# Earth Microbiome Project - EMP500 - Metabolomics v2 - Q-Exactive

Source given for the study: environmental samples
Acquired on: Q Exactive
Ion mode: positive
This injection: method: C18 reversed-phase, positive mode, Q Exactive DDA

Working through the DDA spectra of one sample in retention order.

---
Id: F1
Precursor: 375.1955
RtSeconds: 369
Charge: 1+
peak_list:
  375.1964: 999  # precursor
  357.1850: 124  # C25H25O2+
  329.1894: 71  # C24H25O+
  329.1542: 64  # C23H21O2+
  313.1577: 48  # C23H21O+
  107.0496: 48  # C7H7O+
  329.2503: 46
  121.0643: 46  # C8H9O+
  315.1714: 45
  175.0760: 45  # C11H11O2+
  339.1340: 42
  171.0813: 40  # C12H11O+
Result: Composition C25H27O3+; not identified further. Another ion of the same compound would help confirm this. Estimated probability 0.91.

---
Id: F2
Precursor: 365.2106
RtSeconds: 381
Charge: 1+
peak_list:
  365.2097: 999  # precursor
  347.2006: 117  # C24H27O2+
  319.2057: 112  # C23H27O+
  237.1284: 55  # C17H17O+
  347.1626: 51
  145.1013: 51  # C11H13+
  319.1717: 49
  305.1886: 38
  197.0960: 37  # C14H13O+
  121.1012: 35  # C9H13+
  249.1263: 34
  197.1328: 33  # C15H17+
  329.1888: 31
  263.1412: 28
  277.1587: 28  # C20H21O+
  175.1107: 27
  135.0804: 24  # C9H11O+
  319.2394: 23
  266.2014: 23
  95.0853: 23  # C7H11+
  77.0431: 22
  161.0962: 21  # C11H13O+
  61.9557: 18
  50.0595: 16
Result: Composition C24H29O3+; not identified further. Estimated probability 0.90.

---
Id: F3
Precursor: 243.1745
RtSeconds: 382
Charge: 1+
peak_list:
  243.1744: 999  # precursor
  201.1273: 729  # C14H17O+
  95.0856: 149  # C7H11+
  119.0855: 93  # C9H11+
  109.0647: 93  # C7H9O+
  123.0807: 85  # C8H11O+
  133.1013: 73  # C10H13+
  81.0700: 70  # C6H9+
  151.1116: 68  # C10H15O+
  187.1115: 65  # C13H15O+
  225.1636: 60  # C17H21+
  173.0959: 51  # C12H13O+
  105.0697: 45  # C8H9+
  159.1164: 44  # C12H15+
  215.1427: 43  # C15H19O+
  145.1013: 42  # C11H13+
  183.1167: 39  # C14H15+
  159.0803: 36  # C11H11O+
  173.1324: 34  # C13H17+
  157.1009: 34  # C12H13+
  131.0855: 33  # C10H11+
  109.1014: 33  # C8H13+
  137.0962: 31  # C9H13O+
Result: Composition C17H23O+; not identified further. Estimated probability 1.00.

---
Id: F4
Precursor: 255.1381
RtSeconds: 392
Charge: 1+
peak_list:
  255.1380: 999  # precursor
  237.1276: 728  # C17H17O+
  213.0911: 580  # C14H13O2+
  195.0805: 309  # C14H11O+
  167.0856: 111  # C13H11+
  209.1328: 81  # C16H17+
  213.1236: 71
  199.1119: 68  # C14H15O+
  131.0856: 59  # C10H11+
  119.0855: 53  # C9H11+
  237.1620: 53
  145.1013: 50  # C11H13+
  195.1166: 47  # C15H15+
  95.0856: 45  # C7H11+
  211.1484: 40  # C16H19+
  105.0700: 37  # C8H9+
  81.0702: 34  # C6H9+
  157.1016: 33  # C12H13+
Result: Composition C17H19O2+; not identified further. Estimated probability 1.00.

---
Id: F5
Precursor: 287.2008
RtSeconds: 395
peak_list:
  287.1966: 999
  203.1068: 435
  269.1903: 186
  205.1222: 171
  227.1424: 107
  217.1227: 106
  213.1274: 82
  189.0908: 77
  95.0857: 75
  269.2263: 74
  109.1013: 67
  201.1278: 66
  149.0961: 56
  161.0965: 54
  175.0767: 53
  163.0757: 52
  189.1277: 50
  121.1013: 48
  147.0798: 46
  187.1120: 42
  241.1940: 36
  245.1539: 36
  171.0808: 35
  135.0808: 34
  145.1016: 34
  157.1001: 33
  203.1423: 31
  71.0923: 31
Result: Unknown.

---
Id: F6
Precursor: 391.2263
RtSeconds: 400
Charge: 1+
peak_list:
  391.2262: 999  # precursor
  373.2167: 123  # C26H29O2+
  345.2214: 107  # C25H29O+
  133.1013: 47  # C10H13+
  105.0703: 39  # C8H9+
  331.1689: 38  # C23H23O2+
  331.2061: 36  # C24H27O+
  135.0804: 36  # C9H11O+
  335.1644: 34  # C22H23O3+
  81.0702: 32  # C6H9+
  145.1022: 32  # C11H13+
  93.0701: 30  # C7H9+
  221.1330: 29  # C17H17+
  284.8580: 27
  122.8319: 26
  83.0861: 25  # C6H11+
Result: Best ion formula, uncertain: C26H31O3+. Estimated probability 0.84.

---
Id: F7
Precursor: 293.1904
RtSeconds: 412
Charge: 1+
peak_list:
  293.1905: 999  # precursor
  251.1433: 958  # C18H19O+
  275.1797: 163  # C21H23+
  249.1636: 110  # C19H21+
  207.1167: 100  # C16H15+
  195.1179: 91  # C15H15+
  95.0857: 84  # C7H11+
  275.1435: 82
  209.1331: 81  # C16H17+
  233.1334: 76  # C18H17+
  183.1166: 76  # C14H15+
  223.1486: 71  # C17H19+
  235.1480: 70  # C18H19+
  260.1563: 65
  123.0806: 58  # C8H11O+
  279.9348: 55
  251.1057: 55
  223.1131: 54
  237.1272: 53  # C17H17O+
  251.1810: 50
  163.0573: 49
  88.0053: 47
  237.1640: 44  # C18H21+
  243.0718: 43
  253.1447: 42
  109.1014: 40  # C8H13+
Result: Best ion formula, uncertain: C21H25O+. Estimated probability 0.84.

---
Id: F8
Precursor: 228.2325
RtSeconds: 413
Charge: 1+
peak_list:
  228.2323: 999  # precursor
  88.0758: 101  # C4H10NO+
  102.0913: 58  # C5H12NO+
  57.0704: 51  # C4H9+
  116.1069: 34  # C6H14NO+
  71.0859: 28  # C5H11+
  74.0604: 21  # C3H8NO+
  83.0855: 10  # C6H11+
  130.1224: 10  # C7H16NO+
  69.0702: 10  # C5H9+
  97.1015: 8  # C7H13+
  108.8609: 7
  68.0022: 6
Result: [M+H]+ of C14H29NO: Tetradecanamide, CCCCCCCCCCCCCC(N)=O, or an isomer much like it. Class: Fatty Acyls. Estimated probability 0.92.
Candidates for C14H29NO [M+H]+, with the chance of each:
Tetradecanamide, CCCCCCCCCCCCCC(N)=O: 0.92
not listed: 0.08

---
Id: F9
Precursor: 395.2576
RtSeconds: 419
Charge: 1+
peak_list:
  395.2578: 999  # precursor
  349.2537: 188  # C25H33O+
  377.2489: 162  # C26H33O2+
  145.1009: 77  # C11H13+
  147.1169: 54  # C11H15+
  131.0851: 50  # C10H11+
  335.2369: 44  # C24H31O+
  335.1996: 39  # C23H27O2+
  135.1168: 36  # C10H15+
  95.0849: 31  # C7H11+
  55.0551: 30  # C4H7+
Result: Composition C26H35O3+; not identified further. Estimated probability 0.95.

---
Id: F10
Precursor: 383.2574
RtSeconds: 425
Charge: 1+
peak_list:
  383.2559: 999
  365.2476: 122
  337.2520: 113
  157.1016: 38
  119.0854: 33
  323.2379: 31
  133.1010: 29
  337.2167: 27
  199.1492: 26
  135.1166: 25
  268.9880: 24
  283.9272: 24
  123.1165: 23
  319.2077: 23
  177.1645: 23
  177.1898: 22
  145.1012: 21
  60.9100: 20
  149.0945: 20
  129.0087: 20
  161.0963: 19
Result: No annotation.

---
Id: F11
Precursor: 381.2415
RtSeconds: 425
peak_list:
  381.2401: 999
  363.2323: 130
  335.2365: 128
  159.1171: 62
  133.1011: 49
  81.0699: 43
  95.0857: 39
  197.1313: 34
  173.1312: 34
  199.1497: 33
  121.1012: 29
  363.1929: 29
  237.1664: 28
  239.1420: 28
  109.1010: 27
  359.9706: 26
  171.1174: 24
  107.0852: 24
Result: Not annotated.

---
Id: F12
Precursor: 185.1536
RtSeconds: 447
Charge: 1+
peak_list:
  185.1536: 999  # precursor
  57.0704: 159  # C4H9+
  71.0858: 157  # C5H11+
  81.0700: 75  # C6H9+
  67.0545: 29  # C5H7+
  123.1166: 26  # C9H15+
  73.0286: 19  # C3H5O2+
  141.1274: 12  # C9H17O+
  170.1089: 11
  157.1009: 10
  55.0547: 9  # C4H7+
  143.0857: 9
  87.0441: 8  # C4H7O2+
  84.9601: 7
  102.9706: 6
Result: Composition C11H21O2+; not identified further. Estimated probability 1.00.

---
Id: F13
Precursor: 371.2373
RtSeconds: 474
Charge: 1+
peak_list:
  371.2376: 999  # precursor
  145.1011: 599  # C11H13+
  159.1169: 336  # C12H15+
  185.0958: 132  # C13H13O+
  131.0854: 117  # C10H11+
  213.1271: 109  # C15H17O+
  157.1017: 87  # C12H13+
  195.1166: 81  # C15H15+
  171.1168: 76  # C13H15+
  353.2251: 59
  187.1119: 58  # C13H15O+
  119.0857: 57  # C9H11+
  169.1011: 56  # C13H13+
  95.0859: 48  # C7H11+
  69.0701: 47  # C5H9+
  209.1305: 46
  156.8195: 44
  147.0803: 44  # C10H11O+
  123.1166: 40  # C9H15+
Result: Best ion formula, uncertain: C27H31O+. Estimated probability 0.81.

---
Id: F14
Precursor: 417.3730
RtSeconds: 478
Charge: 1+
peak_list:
  417.3745: 999  # precursor
  81.0700: 492  # C6H9+
  95.0855: 453  # C7H11+
  121.1013: 249  # C9H13+
  109.1011: 235  # C8H13+
  67.0545: 221  # C5H7+
  135.1169: 214  # C10H15+
  69.0702: 197  # C5H9+
  123.1171: 154  # C9H15+
  83.0860: 136  # C6H11+
  97.1014: 105  # C7H13+
  107.0855: 98  # C8H11+
  93.0701: 74  # C7H9+
  105.0706: 70  # C8H9+
  55.0547: 65  # C4H7+
Result: Composition C28H49O2+; not identified further. Estimated probability 1.00.

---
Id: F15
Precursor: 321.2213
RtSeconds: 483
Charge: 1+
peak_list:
  321.2211: 999  # precursor
  237.1275: 959  # C17H17O+
  221.1326: 703  # C17H17+
  261.1643: 447  # C20H21+
  303.2108: 346  # C23H27+
  279.1749: 266  # C20H23O+
  233.1334: 253  # C18H17+
  239.1434: 188  # C17H19O+
  195.0803: 182  # C14H11O+
  179.0855: 143  # C14H11+
  223.1475: 143  # C17H19+
  275.1800: 112  # C21H23+
  205.1014: 110  # C16H13+
  167.0859: 82  # C13H11+
  279.2103: 81  # C21H27+
  223.1123: 71  # C16H15O+
  209.1326: 69  # C16H17+
  181.1009: 63  # C14H13+
  247.1483: 57  # C19H19+
  160.9397: 57
  181.0652: 53  # C13H9O+
  219.1166: 51  # C17H15+
  83.0858: 50  # C6H11+
  265.1283: 48
Result: Composition C23H29O+; not identified further. Estimated probability 0.98.

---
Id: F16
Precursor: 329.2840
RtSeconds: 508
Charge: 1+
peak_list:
  329.2838: 999  # precursor
  137.0960: 612  # C9H13O+
  205.1951: 110  # C15H25+
  123.0802: 104  # C8H11O+
  95.0854: 101  # C7H11+
  109.1011: 100  # C8H13+
  149.1328: 97  # C11H17+
  125.0960: 77  # C8H13O+
  135.1165: 48  # C10H15+
  123.1167: 48  # C9H15+
  81.0701: 40  # C6H9+
  311.2728: 35  # C23H35+
  149.0965: 33  # C10H13O+
  163.1487: 32  # C12H19+
  69.0703: 29  # C5H9+
  121.1005: 28  # C9H13+
  101.0480: 28
  117.9672: 26
  97.1011: 25  # C7H13+
Result: Composition C23H37O+; not identified further. Estimated probability 0.99.

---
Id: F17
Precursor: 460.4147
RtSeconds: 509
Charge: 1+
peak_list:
  460.4147: 999  # precursor
  442.4053: 375  # C30H52NO+
  414.4082: 284  # C29H52N+
  286.9589: 54
  231.8347: 45
  134.0967: 42  # C9H12N+
  213.0500: 42
  148.8078: 40
  277.7393: 40
  69.0911: 38
Result: Composition C30H54NO2+; not identified further. Estimated probability 0.99.
Candidates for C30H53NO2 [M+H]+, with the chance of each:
CCCNCCCC(C)C1CCC2(C)C3CC=C4C(CCC(O)C4(C)C)C3(C)C(O)CC12C: 0.11
not listed: 0.89

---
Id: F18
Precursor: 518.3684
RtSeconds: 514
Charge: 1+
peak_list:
  159.0652: 999  # C7H11O4+
  381.2979: 314
  265.2526: 100  # C18H33O+
  81.0704: 70  # C6H9+
  57.0340: 69  # C3H5O+
  437.1302: 58
  306.1965: 57
  95.0855: 46  # C7H11+
Result: Ion C27H52NO8+, likely [M+NH4]+ of C27H48O8; structure open. Estimated probability 0.98.
Candidates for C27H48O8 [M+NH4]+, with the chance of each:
2,3-diacetyloxypropyl 12-acetyloxyoctadecanoate, CCCCCCC(CCCCCCCCCCC(=O)OCC(COC(C)=O)OC(C)=O)OC(C)=O: 0.45
1,3-diacetyloxypropan-2-yl 12-acetyloxyoctadecanoate, CCCCCCC(CCCCCCCCCCC(=O)OC(COC(C)=O)COC(C)=O)OC(C)=O: 0.07
CCCCCCCC(CCCCCCCCCC(=O)OCC(COC(C)=O)OC(C)=O)OC(C)=O: 0.06
2,3-diacetyloxypropyl 9-acetyloxyoctadecanoate, CCCCCCCCCC(CCCCCCCC(=O)OCC(COC(C)=O)OC(C)=O)OC(C)=O: 0.04
1,3-diacetyloxypropan-2-yl 10-acetyloxyoctadecanoate, CCCCCCCCC(CCCCCCCCC(=O)OC(COC(C)=O)COC(C)=O)OC(C)=O: 0.03
not listed: 0.35

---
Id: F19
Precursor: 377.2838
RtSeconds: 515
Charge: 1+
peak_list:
  377.2845: 999  # precursor
  145.1007: 190  # C11H13+
  119.0856: 126  # C9H11+
  81.0701: 99  # C6H9+
  239.1425: 94  # C17H19O+
  227.1429: 90  # C16H19O+
  131.0856: 88  # C10H11+
  95.0855: 73  # C7H11+
  147.0805: 60  # C10H11O+
  221.1335: 52  # C17H17+
  149.1322: 51  # C11H17+
  107.0857: 49  # C8H11+
  109.1014: 47  # C8H13+
  155.0861: 44  # C12H11+
  163.1468: 42
  169.1009: 41  # C13H13+
  309.1977: 39
  118.1500: 36
Result: Composition C27H37O+; not identified further. Class: Steroids and steroid derivatives. Estimated probability 0.96.

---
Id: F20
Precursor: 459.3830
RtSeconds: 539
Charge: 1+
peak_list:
  189.1637: 999  # C14H21+
  459.3822: 966  # precursor
  191.1791: 675  # C14H23+
  249.1856: 411  # C16H25O2+
  147.1169: 407  # C11H15+
  441.3726: 402  # C30H49O2+
  221.1902: 368  # C15H25O+
  203.1804: 323  # C15H23+
  423.3621: 317  # C30H47O+
  193.1230: 305  # C12H17O2+
  133.1013: 299  # C10H13+
  109.1012: 288  # C8H13+
  119.0857: 263  # C9H11+
  95.0855: 257  # C7H11+
  385.3471: 173  # C27H45O+
  161.1324: 172  # C12H17+
  231.1747: 168  # C16H23O+
  105.0700: 161  # C8H9+
  121.1013: 155  # C9H13+
  135.1170: 147  # C10H15+
  179.1069: 132  # C11H15O2+
  123.1166: 117  # C9H15+
  81.0701: 109  # C6H9+
  153.0913: 108  # C9H13O2+
  69.0702: 105  # C5H9+
  93.0695: 101  # C7H9+
  107.0858: 98  # C8H11+
  163.1488: 95  # C12H19+
Result: Ion C30H51O3+, likely [M+H]+ of C30H50O3; structure open. Class: Prenol lipids. Estimated probability 0.85.

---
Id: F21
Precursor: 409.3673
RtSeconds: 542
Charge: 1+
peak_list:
  95.0855: 999  # C7H11+
  81.0701: 918  # C6H9+
  57.0704: 581  # C4H9+
  109.1012: 552  # C8H13+
  83.0856: 541  # C6H11+
  71.0858: 500  # C5H11+
  69.0702: 490  # C5H9+
  97.1012: 475  # C7H13+
  121.1011: 422  # C9H13+
  135.1167: 421  # C10H15+
  67.0545: 415  # C5H7+
  123.1167: 325  # C9H15+
  149.1326: 303  # C11H17+
  85.1013: 251  # C6H13+
  55.0547: 240  # C4H7+
  107.0856: 223  # C8H11+
  93.0697: 214  # C7H9+
  391.3582: 201  # C26H47O2+
  111.0800: 158  # C7H11O+
  373.3475: 153  # C26H45O+
  111.1173: 145  # C8H15+
  97.0652: 143  # C6H9O+
  125.0967: 128  # C8H13O+
  79.0547: 126  # C6H7+
  163.1485: 116  # C12H19+
  153.1275: 92  # C10H17O+
  139.1119: 77  # C9H15O+
  363.3634: 69
Result: Level 3: related to FA 22:1, with +C4H6O (+70.0419 Da). So [M+H]+ of C26H48O3.
